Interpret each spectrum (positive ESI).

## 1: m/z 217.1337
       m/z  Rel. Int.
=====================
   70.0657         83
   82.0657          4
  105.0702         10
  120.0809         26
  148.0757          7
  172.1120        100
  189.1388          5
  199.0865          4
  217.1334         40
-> The ion is C13H17N2O+. Possibly formed in the source. RT 107 s.
Annotated peaks: 70.0657 = C4H8N+; 82.0657 = C5H8N+; 105.0702 = C8H9+; 120.0809 = C8H10N+ (C5H7NO lost); 148.0757 = C9H10NO+ (C4H7N lost); 172.1120 = C12H14N+ (CH3NO lost); 189.1388 = C12H17N2+ (CO lost); 217.1334 = C13H17N2O+ (precursor)

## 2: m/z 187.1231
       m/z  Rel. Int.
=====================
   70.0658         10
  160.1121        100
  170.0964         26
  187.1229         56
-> The ion is C12H15N2+. RT 110 s.
Annotated peaks: 70.0658 = C4H8N+; 160.1121 = C11H14N+ (HCN lost); 170.0964 = C12H12N+ (NH3 lost); 187.1229 = C12H15N2+ (precursor)

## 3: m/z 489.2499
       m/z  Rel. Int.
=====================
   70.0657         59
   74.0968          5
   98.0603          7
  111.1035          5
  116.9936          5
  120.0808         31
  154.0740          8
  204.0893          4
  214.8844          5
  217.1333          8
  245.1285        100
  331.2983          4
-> The ion is C28H33N4O4+. Likely class: Carboxylic acids and derivatives. RT 116 s.
Annotated peaks: 70.0657 = C4H8N+; 74.0968 = C4H12N+; 98.0603 = C5H8NO+; 116.9936 = C2HN2O4+; 120.0808 = C8H10N+; 217.1333 = C13H17N2O+; 245.1285 = C14H17N2O2+

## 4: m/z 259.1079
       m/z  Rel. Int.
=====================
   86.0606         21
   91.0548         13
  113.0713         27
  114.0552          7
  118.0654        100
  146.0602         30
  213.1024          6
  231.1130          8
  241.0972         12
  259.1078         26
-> The ion is C14H15N2O3+. RT 103 s.
Annotated peaks: 86.0606 = C4H8NO+; 91.0548 = C7H7+; 113.0713 = C5H9N2O+; 114.0552 = C5H8NO2+; 118.0654 = C8H8N+; 146.0602 = C9H8NO+; 213.1024 = C13H13N2O+ (CH2O2 lost); 231.1130 = C13H15N2O2+ (CO lost); 241.0972 = C14H13N2O2+ (H2O lost); 259.1078 = C14H15N2O3+ (precursor)

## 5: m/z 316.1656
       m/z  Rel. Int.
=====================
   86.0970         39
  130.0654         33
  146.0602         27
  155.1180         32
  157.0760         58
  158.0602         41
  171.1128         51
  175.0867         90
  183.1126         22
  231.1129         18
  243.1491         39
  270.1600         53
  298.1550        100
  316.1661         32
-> Level 2: C17H21N3O3 | [M+H]+ | CC(C)CC1NC(=O)C2CC3(O)c4ccccc4NC3N2C1=O No standard was run, so an isomer is possible. Class: Organoheterocyclic compounds / Indoles and derivatives. RT 123 s.
Annotated peaks: 86.0970 = C5H12N+; 130.0654 = C9H8N+; 146.0602 = C9H8NO+; 155.1180 = C8H15N2O+; 157.0760 = C10H9N2+; 158.0602 = C10H8NO+; 171.1128 = C8H15N2O2+; 175.0867 = C10H11N2O+; 183.1126 = C9H15N2O2+; 243.1491 = C15H19N2O+ (C2H3NO2 lost); 270.1600 = C16H20N3O+ (CH2O2 lost); 298.1550 = C17H20N3O2+ (H2O lost); 316.1661 = C17H22N3O3+ (precursor)

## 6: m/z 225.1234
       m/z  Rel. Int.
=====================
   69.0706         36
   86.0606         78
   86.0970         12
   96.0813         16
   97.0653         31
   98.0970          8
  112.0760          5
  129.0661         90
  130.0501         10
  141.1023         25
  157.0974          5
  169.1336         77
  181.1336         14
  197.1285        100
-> The ion is C11H17N2O3+. RT 121 s.
Annotated peaks: 69.0706 = C5H9+; 86.0606 = C4H8NO+; 86.0970 = C5H12N+; 96.0813 = C6H10N+; 97.0653 = C6H9O+; 98.0970 = C6H12N+; 112.0760 = C6H10NO+; 129.0661 = C5H9N2O2+ (C6H8O lost); 130.0501 = C5H8NO3+ (C6H9N lost); 141.1023 = C7H13N2O+ (C4H4O2 lost); 157.0974 = C7H13N2O2+ (C4H4O lost); 169.1336 = C9H17N2O+ (C2O2 lost); 181.1336 = C10H17N2O+ (CO2 lost); 197.1285 = C10H17N2O2+ (CO lost)

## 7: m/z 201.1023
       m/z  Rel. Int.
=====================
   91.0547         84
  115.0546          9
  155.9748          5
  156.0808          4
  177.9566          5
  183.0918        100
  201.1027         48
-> Likely formula C12H12N2O ([M+H]+, ion C12H13N2O+). RT 113 s.
Possible structures for C12H12N2O [M+H]+ (probability): 1-(1H-imidazol-5-yl)-3-phenylpropan-1-one, O=C(CCc1ccccc1)c1cnc[nH]1 (0.18); something else (0.82)
Annotated peaks: 91.0547 = C7H7+; 115.0546 = C9H7+ (C3H6N2O lost); 156.0808 = C11H10N+ (CH3NO lost); 183.0918 = C12H11N2+ (H2O lost); 201.1027 = C12H13N2O+ (precursor)

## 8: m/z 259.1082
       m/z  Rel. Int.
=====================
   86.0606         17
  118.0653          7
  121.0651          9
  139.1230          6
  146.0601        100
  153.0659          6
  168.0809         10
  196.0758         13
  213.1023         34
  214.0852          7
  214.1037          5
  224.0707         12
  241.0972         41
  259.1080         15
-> The ion is C14H15N2O3+. RT 119 s.
Possible structures for C14H14N2O3 [M+H]+ (probability): O=C1C(=Cc2ccccc2)NC(=O)C2(O)CCCN12 (0.06); O=C1CCCN1C(=O)Cc1c[nH]c2ccc(O)cc12 (in silico) (0.05); something else (0.89)
Annotated peaks: 86.0606 = C4H8NO+; 118.0653 = C8H8N+; 121.0651 = C8H9O+; 146.0601 = C9H8NO+; 153.0659 = C7H9N2O2+; 168.0809 = C12H10N+ (C2H5NO3 lost); 196.0758 = C13H10NO+ (CH5NO2 lost); 213.1023 = C13H13N2O+ (CH2O2 lost); 224.0707 = C14H10NO2+ (H2O + NH3 lost); 241.0972 = C14H13N2O2+ (H2O lost); 259.1080 = C14H15N2O3+ (precursor)

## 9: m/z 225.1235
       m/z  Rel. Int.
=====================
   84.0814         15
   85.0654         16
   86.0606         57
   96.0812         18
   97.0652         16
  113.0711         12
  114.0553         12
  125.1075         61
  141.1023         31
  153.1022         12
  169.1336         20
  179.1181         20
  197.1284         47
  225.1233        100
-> The ion is C11H17N2O3+. RT 98 s.
Annotated peaks: 84.0814 = C5H10N+; 85.0654 = C5H9O+; 86.0606 = C4H8NO+; 96.0812 = C6H10N+; 97.0652 = C6H9O+; 113.0711 = C5H9N2O+; 114.0553 = C5H8NO2+; 125.1075 = C7H13N2+; 141.1023 = C7H13N2O+ (C4H4O2 lost); 153.1022 = C8H13N2O+ (C3H4O2 lost); 169.1336 = C9H17N2O+ (C2O2 lost); 179.1181 = C10H15N2O+ (CH2O2 lost); 197.1284 = C10H17N2O2+ (CO lost); 225.1233 = C11H17N2O3+ (precursor)

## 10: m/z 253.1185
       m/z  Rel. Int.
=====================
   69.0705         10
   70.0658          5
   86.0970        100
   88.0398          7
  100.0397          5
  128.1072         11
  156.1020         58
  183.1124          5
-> The ion is C12H17N2O4+. Likely class: Carboxylic acids and derivatives. RT 112 s.
Annotated peaks: 69.0705 = C5H9+; 70.0658 = C4H8N+; 86.0970 = C5H12N+; 88.0398 = C3H6NO2+; 100.0397 = C4H6NO2+; 128.1072 = C7H14NO+; 156.1020 = C8H14NO2+ (C4H3NO2 lost); 183.1124 = C9H15N2O2+ (C3H2O2 lost)

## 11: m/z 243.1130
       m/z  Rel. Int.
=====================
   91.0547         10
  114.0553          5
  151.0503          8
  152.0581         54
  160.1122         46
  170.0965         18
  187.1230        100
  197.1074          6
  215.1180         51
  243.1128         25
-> The ion is C14H15N2O2+. RT 89 s.
Annotated peaks: 91.0547 = C7H7+; 114.0553 = C5H8NO2+; 151.0503 = C7H7N2O2+ (C7H8 lost); 152.0581 = C7H8N2O2+•; 160.1122 = C11H14N+ (C3HNO2 lost); 170.0965 = C12H12N+ (C2H3NO2 lost); 187.1230 = C12H15N2+ (C2O2 lost); 197.1074 = C13H13N2+ (CH2O2 lost); 215.1180 = C13H15N2O+ (CO lost); 243.1128 = C14H15N2O2+ (precursor)

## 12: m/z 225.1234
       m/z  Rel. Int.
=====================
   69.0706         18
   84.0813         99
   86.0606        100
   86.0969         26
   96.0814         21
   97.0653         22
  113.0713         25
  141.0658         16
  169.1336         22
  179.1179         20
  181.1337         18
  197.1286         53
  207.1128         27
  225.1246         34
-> The ion is C11H17N2O3+. RT 85 s.
Annotated peaks: 69.0706 = C5H9+; 84.0813 = C5H10N+; 86.0606 = C4H8NO+; 86.0969 = C5H12N+; 96.0814 = C6H10N+; 97.0653 = C6H9O+; 113.0713 = C5H9N2O+; 141.0658 = C6H9N2O2+ (C5H8O lost); 169.1336 = C9H17N2O+ (C2O2 lost); 179.1179 = C10H15N2O+ (CH2O2 lost); 181.1337 = C10H17N2O+ (CO2 lost); 197.1286 = C10H17N2O2+ (CO lost); 207.1128 = C11H15N2O2+ (H2O lost); 225.1246 = C11H17N2O3+ (precursor)

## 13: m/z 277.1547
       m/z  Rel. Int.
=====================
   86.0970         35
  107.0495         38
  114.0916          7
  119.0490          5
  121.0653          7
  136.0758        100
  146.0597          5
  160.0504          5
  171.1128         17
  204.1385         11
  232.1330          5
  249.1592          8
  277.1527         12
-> [M+H]+, C15H20N2O3, CC(C)CC1NC(=O)C(Cc2ccc(O)cc2)NC1=O, Cyclo(Tyr-Leu) [level 2] Isomers are not excluded. Compound class: Carboxylic acids and derivatives. RT 91 s.
Annotated peaks: 86.0970 = C5H12N+; 107.0495 = C7H7O+; 114.0916 = C6H12NO+; 119.0490 = C8H7O+; 121.0653 = C8H9O+; 136.0758 = C8H10NO+; 171.1128 = C8H15N2O2+; 204.1385 = C13H18NO+ (C2H3NO2 lost); 232.1330 = C14H18NO2+ (CH3NO lost); 249.1592 = C14H21N2O2+ (CO lost); 277.1527 = C15H21N2O3+ (precursor)

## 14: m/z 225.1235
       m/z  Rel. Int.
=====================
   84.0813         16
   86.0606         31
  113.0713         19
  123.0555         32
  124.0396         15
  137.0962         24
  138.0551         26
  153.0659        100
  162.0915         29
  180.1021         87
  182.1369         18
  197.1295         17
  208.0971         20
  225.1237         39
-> The ion is C11H17N2O3+. RT 103 s.
Annotated peaks: 84.0813 = C5H10N+; 86.0606 = C4H8NO+; 113.0713 = C5H9N2O+; 123.0555 = C6H7N2O+; 124.0396 = C6H6NO2+; 137.0962 = C9H13O+ (C2H4N2O2 lost); 138.0551 = C7H8NO2+ (C4H9NO lost); 153.0659 = C7H9N2O2+ (C4H8O lost); 162.0915 = C10H12NO+ (CH5NO2 lost); 180.1021 = C10H14NO2+ (CH3NO lost); 197.1295 = C10H17N2O2+ (CO lost); 208.0971 = C11H14NO3+ (NH3 lost); 225.1237 = C11H17N2O3+ (precursor)

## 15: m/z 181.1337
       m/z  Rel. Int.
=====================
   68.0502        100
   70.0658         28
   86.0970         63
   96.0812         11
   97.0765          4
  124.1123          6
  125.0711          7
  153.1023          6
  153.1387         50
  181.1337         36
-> The ion is C10H17N2O+. RT 84 s.
Annotated peaks: 68.0502 = C4H6N+; 70.0658 = C4H8N+; 86.0970 = C5H12N+ (C5H5NO lost); 96.0812 = C6H10N+ (C4H7NO lost); 97.0765 = C5H9N2+ (C5H8O lost); 124.1123 = C8H14N+ (C2H3NO lost); 125.0711 = C6H9N2O+ (C4H8 lost); 153.1023 = C8H13N2O+ (C2H4 lost); 153.1387 = C9H17N2+ (CO lost); 181.1337 = C10H17N2O+ (precursor)

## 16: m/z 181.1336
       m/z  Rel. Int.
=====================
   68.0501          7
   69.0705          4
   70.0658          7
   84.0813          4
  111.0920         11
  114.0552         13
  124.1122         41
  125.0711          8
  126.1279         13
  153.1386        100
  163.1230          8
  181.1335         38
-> The ion is C10H17N2O+. RT 91 s.
Annotated peaks: 68.0501 = C4H6N+; 69.0705 = C5H9+; 70.0658 = C4H8N+; 84.0813 = C5H10N+ (C5H7NO lost); 111.0920 = C6H11N2+ (C4H6O lost); 124.1122 = C8H14N+ (C2H3NO lost); 125.0711 = C6H9N2O+ (C4H8 lost); 126.1279 = C8H16N+ (C2HNO lost); 153.1386 = C9H17N2+ (CO lost); 163.1230 = C10H15N2+ (H2O lost); 181.1335 = C10H17N2O+ (precursor)

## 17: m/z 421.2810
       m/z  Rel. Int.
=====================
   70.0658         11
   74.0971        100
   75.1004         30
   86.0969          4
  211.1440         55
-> The ion is C22H37N4O4+. Likely class: Carboxylic acids and derivatives. RT 101 s.
Annotated peaks: 70.0658 = C4H8N+; 74.0971 = C4H12N+; 86.0969 = C5H12N+; 211.1440 = C11H19N2O2+

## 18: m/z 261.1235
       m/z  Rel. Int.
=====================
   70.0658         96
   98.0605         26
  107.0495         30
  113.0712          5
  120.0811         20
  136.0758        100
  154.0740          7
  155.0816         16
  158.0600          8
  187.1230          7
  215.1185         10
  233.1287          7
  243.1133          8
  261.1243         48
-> Level 2: cyclo(tyrosyl-prolyl) | C14H16N2O3 | [M+H]+ | O=C1C(Cc2ccc(O)cc2)N=C(O)C2CCCN12. Belongs to Organic acids and derivatives / Carboxylic acids and derivatives. RT 117 s.
Annotated peaks: 70.0658 = C4H8N+ pyrrolinium (proline/pyrrolidine immonium); 98.0605 = C5H8NO+; 107.0495 = C7H7O+ hydroxybenzyl; 113.0712 = C5H9N2O+; 136.0758 = C8H10NO+ tyrosine immonium; 155.0816 = C7H11N2O2+; 233.1287 = C13H17N2O2+ (CO lost); 261.1243 = C14H17N2O3+ (precursor)

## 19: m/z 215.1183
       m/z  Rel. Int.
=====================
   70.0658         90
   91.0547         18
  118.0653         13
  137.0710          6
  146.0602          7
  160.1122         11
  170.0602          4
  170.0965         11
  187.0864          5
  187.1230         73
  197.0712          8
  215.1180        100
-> The ion is C13H15N2O+. Possibly formed in the source. RT 96 s.
Annotated peaks: 70.0658 = C4H8N+; 91.0547 = C7H7+; 118.0653 = C8H8N+ (C5H7NO lost); 137.0710 = C7H9N2O+ (C6H6 lost); 146.0602 = C9H8NO+ (C4H7N lost); 160.1122 = C11H14N+ (C2HNO lost); 170.0602 = C11H8NO+ (C2H7N lost); 170.0965 = C12H12N+ (CH3NO lost); 187.0864 = C11H11N2O+ (C2H4 lost); 187.1230 = C12H15N2+ (CO lost); 215.1180 = C13H15N2O+ (precursor)

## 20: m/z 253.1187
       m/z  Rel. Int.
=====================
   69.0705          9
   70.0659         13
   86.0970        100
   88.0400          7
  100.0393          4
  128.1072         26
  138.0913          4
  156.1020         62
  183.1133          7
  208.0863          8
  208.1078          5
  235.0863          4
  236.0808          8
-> The ion is C12H17N2O4+. Likely class: Carboxylic acids and derivatives. RT 103 s.
Annotated peaks: 69.0705 = C5H9+; 70.0659 = C4H8N+; 86.0970 = C5H12N+; 88.0400 = C3H6NO2+; 100.0393 = C4H6NO2+; 128.1072 = C7H14NO+; 138.0913 = C8H12NO+; 156.1020 = C8H14NO2+ (C4H3NO2 lost); 183.1133 = C9H15N2O2+ (C3H2O2 lost)

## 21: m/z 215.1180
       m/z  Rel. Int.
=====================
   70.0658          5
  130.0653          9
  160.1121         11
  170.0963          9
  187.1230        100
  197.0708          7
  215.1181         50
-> The ion is C13H15N2O+. RT 123 s.
Annotated peaks: 70.0658 = C4H8N+; 130.0653 = C9H8N+ (C4H7NO lost); 160.1121 = C11H14N+ (C2HNO lost); 170.0963 = C12H12N+ (CH3NO lost); 187.1230 = C12H15N2+ (CO lost); 215.1181 = C13H15N2O+ (precursor)

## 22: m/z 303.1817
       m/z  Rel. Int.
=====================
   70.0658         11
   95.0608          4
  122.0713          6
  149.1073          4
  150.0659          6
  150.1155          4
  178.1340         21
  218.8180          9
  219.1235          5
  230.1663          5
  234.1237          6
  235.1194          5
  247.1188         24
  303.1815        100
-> Likely formula C16H22N4O2 ([M+H]+, ion C16H23N4O2+). Likely class: Carboxylic acids and derivatives. RT 84 s.
Possible structures for C16H22N4O2 [M+H]+ (probability): C=CC(C)(C)c1[nH]cnc1CC1NC(=O)C2CCCN2C1=O (in silico) (0.07); CC(C)=CCc1ncc(CC2N=C(O)C3CCCN3C2=O)[nH]1 (in silico) (0.07); Viridamine, CC(C)=CCc1ncc(C=C2N=C(O)C(C(C)C)N=C2O)[nH]1 (0.06); something else (0.80)
Annotated peaks: 70.0658 = C4H8N+; 95.0608 = C5H7N2+; 122.0713 = C6H8N3+; 149.1073 = C9H13N2+; 150.0659 = C7H8N3O+; 150.1155 = C9H14N2+•; 178.1340 = C10H16N3+; 219.1235 = C11H15N4O+ (C5H8O lost); 230.1663 = C14H20N3+ (C2H3NO2 lost); 234.1237 = C12H16N3O2+ (C4H7N lost); 235.1194 = C11H15N4O2+ (C5H8 lost); 247.1188 = C12H15N4O2+ (C4H8 lost); 303.1815 = C16H23N4O2+ (precursor)

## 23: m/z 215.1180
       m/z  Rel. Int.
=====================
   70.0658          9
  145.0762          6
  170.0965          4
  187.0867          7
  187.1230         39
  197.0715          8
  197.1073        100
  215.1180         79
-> The ion is C13H15N2O+. RT 84 s.
Annotated peaks: 70.0658 = C4H8N+; 145.0762 = C9H9N2+ (C4H6O lost); 170.0965 = C12H12N+ (CH3NO lost); 187.0867 = C11H11N2O+ (C2H4 lost); 187.1230 = C12H15N2+ (CO lost); 197.1073 = C13H13N2+ (H2O lost); 215.1180 = C13H15N2O+ (precursor)

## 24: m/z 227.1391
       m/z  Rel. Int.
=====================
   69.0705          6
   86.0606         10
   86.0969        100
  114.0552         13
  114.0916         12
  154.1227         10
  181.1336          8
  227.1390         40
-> Likely formula C11H18N2O3 ([M+H]+, ion C11H19N2O3+). Likely class: Carboxylic acids and derivatives. RT 90 s.
Possible structures for C11H18N2O3 [M+H]+ (probability): cyclo(L-Leu-L-4-Hyp), CC(C)CC1NC(=O)C2CC(O)CN2C1=O (0.15); CC(C)CC1NC(=O)C2C(O)CCN2C1=O (0.11); CCC(C)C1NC(=O)C2CC(O)CN2C1=O (0.06); CCC(C)C1NC(=O)C2C(O)CCN2C1=O (0.04); CC(C)CC1N=C(O)C2CCC(O)N2C1=O (0.03); something else (0.61)
Annotated peaks: 69.0705 = C5H9+; 86.0606 = C4H8NO+; 86.0969 = C5H12N+; 114.0552 = C5H8NO2+; 114.0916 = C6H12NO+; 154.1227 = C9H16NO+ (C2H3NO2 lost); 181.1336 = C10H17N2O+ (CH2O2 lost); 227.1390 = C11H19N2O3+ (precursor)

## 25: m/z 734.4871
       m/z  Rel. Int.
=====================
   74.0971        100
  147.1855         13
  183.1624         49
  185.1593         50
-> Unassigned. RT 102 s.

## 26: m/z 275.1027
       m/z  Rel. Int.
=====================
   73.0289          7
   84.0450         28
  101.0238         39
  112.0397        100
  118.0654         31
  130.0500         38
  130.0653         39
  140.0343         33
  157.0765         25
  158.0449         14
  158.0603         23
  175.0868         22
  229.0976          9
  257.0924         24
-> Likely formula C14H14N2O4 ([M+H]+, ion C14H15N2O4+). Likely class: Indoles and derivatives. RT 119 s.
Possible structures for C14H14N2O4 [M+H]+ (probability): O=C(O)CCC(=O)NCC(=O)c1c[nH]c2ccccc12 (in silico) (0.22); something else (0.78)
Annotated peaks: 73.0289 = C3H5O2+; 84.0450 = C4H6NO+; 101.0238 = C4H5O3+; 112.0397 = C5H6NO2+; 118.0654 = C8H8N+; 130.0500 = C5H8NO3+; 130.0653 = C9H8N+; 140.0343 = C6H6NO3+; 157.0765 = C10H9N2+; 158.0449 = C6H8NO4+; 158.0603 = C10H8NO+; 175.0868 = C10H11N2O+; 229.0976 = C13H13N2O2+ (CH2O2 lost); 257.0924 = C14H13N2O3+ (H2O lost)

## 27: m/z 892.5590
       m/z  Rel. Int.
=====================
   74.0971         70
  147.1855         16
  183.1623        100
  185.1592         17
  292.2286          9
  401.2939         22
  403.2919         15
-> No annotation. RT 111 s.

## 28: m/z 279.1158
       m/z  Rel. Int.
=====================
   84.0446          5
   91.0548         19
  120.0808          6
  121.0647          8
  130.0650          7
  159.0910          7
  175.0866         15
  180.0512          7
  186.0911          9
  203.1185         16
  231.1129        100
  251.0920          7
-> Likely formula C14H18N2O2S ([M+H]+, ion C14H19N2O2S+). Likely class: Carboxylic acids and derivatives. RT 125 s.
Possible structures for C14H18N2O2S [M+H]+ (probability): 3-benzyl-6-(2-methylsulfanylethyl)piperazine-2,5-dione, CSCCC1NC(=O)C(Cc2ccccc2)NC1=O (in silico) (0.21); something else (0.79)
Annotated peaks: 84.0446 = C4H6NO+; 91.0548 = C7H7+; 120.0808 = C8H10N+; 121.0647 = C8H9O+; 130.0650 = C9H8N+; 159.0910 = C10H11N2+; 175.0866 = C10H11N2O+; 186.0911 = C12H12NO+ (C2H7NOS lost); 203.1185 = C12H15N2O+ (C2H4OS lost); 231.1129 = C13H15N2O2+ (CH4S lost)

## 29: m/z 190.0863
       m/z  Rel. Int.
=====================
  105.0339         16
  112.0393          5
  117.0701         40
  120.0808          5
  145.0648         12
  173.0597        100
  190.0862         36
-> The ion is C11H12NO2+. RT 123 s.
Annotated peaks: 105.0339 = C7H5O+ (C4H7NO lost); 112.0393 = C5H6NO2+ (C6H6 lost); 117.0701 = C9H9+ (C2H3NO2 lost); 120.0808 = C8H10N+ (C3H2O2 lost); 145.0648 = C10H9O+ (CH3NO lost); 173.0597 = C11H9O2+ (NH3 lost); 190.0862 = C11H12NO2+ (precursor)

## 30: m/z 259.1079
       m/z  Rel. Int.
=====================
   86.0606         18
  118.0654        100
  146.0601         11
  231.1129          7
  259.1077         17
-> Likely formula C14H14N2O3 ([M+H]+, ion C14H15N2O3+). RT 112 s.
Possible structures for C14H14N2O3 [M+H]+ (probability): O=C1C(=Cc2ccccc2)NC(=O)C2(O)CCCN12 (0.44); something else (0.56)
Annotated peaks: 86.0606 = C4H8NO+; 118.0654 = C8H8N+; 146.0601 = C9H8NO+; 231.1129 = C13H15N2O2+ (CO lost); 259.1077 = C14H15N2O3+ (precursor)

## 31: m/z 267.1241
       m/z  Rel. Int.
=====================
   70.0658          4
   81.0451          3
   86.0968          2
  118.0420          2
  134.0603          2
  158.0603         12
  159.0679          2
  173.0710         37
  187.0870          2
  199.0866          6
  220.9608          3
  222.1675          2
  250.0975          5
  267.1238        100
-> The ion is C15H15N4O+. RT 88 s.
Possible structures for C15H14N4O [M+H]+ (probability): 2-[2-(1H-imidazol-5-yl)ethyliminomethyl]quinolin-8-ol, Oc1cccc2ccc(C=NCCc3cnc[nH]3)nc12 (0.18); something else (0.82)
Annotated peaks: 70.0658 = C4H8N+; 81.0451 = C4H5N2+; 134.0603 = C8H8NO+; 158.0603 = C10H8NO+; 173.0710 = C10H9N2O+ (C5H6N2 lost); 187.0870 = C11H11N2O+ (C4H4N2 lost); 199.0866 = C12H11N2O+ (C3H4N2 lost); 250.0975 = C15H12N3O+ (NH3 lost); 267.1238 = C15H15N4O+ (precursor)

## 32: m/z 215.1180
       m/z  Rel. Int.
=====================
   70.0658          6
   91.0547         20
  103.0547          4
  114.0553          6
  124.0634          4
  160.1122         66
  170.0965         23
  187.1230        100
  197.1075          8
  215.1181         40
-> The ion is C13H15N2O+. RT 90 s.
Annotated peaks: 70.0658 = C4H8N+; 91.0547 = C7H7+; 103.0547 = C8H7+; 160.1122 = C11H14N+ (C2HNO lost); 170.0965 = C12H12N+ (CH3NO lost); 187.1230 = C12H15N2+ (CO lost); 197.1075 = C13H13N2+ (H2O lost); 215.1181 = C13H15N2O+ (precursor)

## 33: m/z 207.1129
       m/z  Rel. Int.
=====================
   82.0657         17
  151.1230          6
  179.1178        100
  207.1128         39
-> The ion is C11H15N2O2+. RT 85 s.
Possible structures for C11H16N2O3 [M+H-H2O]+ (probability): O=C(O)C1CCCN1C(=O)C1=NCCCC1 (in silico) (0.13); something else (0.87)
Annotated peaks: 82.0657 = C5H8N+; 151.1230 = C9H15N2+ (C2O2 lost); 179.1178 = C10H15N2O+ (CO lost); 207.1128 = C11H15N2O2+ (precursor)

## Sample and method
Source: Bacillus subtilis
Treatment: untreated control
Dataset: ChemProp2-Xenobiotic Metabolism
MassIVE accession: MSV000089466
